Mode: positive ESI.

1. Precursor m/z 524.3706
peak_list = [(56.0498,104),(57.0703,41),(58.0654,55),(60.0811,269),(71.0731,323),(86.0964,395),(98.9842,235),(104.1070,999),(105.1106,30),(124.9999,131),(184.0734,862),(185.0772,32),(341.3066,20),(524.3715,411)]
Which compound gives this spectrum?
Fragments are those of a lysophosphatidylcholine. Mass fits LPC 18:0, C26H54NO7P, as [M+H]+. RT 15.2 min.
Assigned peaks: 56.0498 C3H6N+; 57.0703 C4H9+; 58.0654 C3H8N+; 60.0811 C3H10N+; 86.0964 C5H12N+; 98.9842 H4O4P+; 104.1070 C5H14NO+; 124.9999 C2H6O4P+; 184.0734 C5H15NO4P+; 524.3715 precursor

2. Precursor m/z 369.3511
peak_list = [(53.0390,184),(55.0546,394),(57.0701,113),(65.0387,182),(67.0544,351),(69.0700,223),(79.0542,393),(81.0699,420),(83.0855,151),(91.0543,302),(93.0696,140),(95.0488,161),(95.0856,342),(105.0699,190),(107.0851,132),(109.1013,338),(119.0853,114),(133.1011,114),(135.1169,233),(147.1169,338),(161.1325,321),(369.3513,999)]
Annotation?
Ion formula C27H45+; adduct and structure open. Likely class: Steroids and steroid derivatives. Confidence 0.98. RT 15.1 min.
Assigned peaks: 53.0390 C4H5+; 55.0546 C4H7+; 57.0701 C4H9+; 65.0387 C5H5+; 67.0544 C5H7+; 69.0700 C5H9+; 79.0542 C6H7+; 81.0699 C6H9+; 83.0855 C6H11+; 91.0543 C7H7+; 93.0696 C7H9+; 95.0856 C7H11+; 105.0699 C8H9+; 107.0851 C8H11+; 109.1013 C8H13+; 119.0853 C9H11+; 133.1011 C10H13+; 135.1169 C10H15+; 147.1169 C11H15+; 161.1325 C12H17+; 369.3513 precursor

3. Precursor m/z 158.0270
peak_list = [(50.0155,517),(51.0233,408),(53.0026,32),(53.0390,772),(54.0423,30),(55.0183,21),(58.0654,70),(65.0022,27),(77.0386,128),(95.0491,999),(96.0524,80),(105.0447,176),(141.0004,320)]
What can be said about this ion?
C6H7NO2S, [M+H]+: Benzenesulfonamide or an isomer (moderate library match). NS(=O)(=O)c1ccccc1. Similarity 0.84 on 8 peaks. RT 15.2 min.
Assigned peaks: 50.0155 C4H2+•; 51.0233 C4H3+; 53.0390 C4H5+; 55.0183 C3H3O+; 65.0022 C4HO+; 77.0386 C6H5+; 95.0491 C6H7O+

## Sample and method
Sample origin: Homo sapiens
Mass spectrometer: Q Exactive
Clinical group: first episode psychosis
Material: plasma
Study: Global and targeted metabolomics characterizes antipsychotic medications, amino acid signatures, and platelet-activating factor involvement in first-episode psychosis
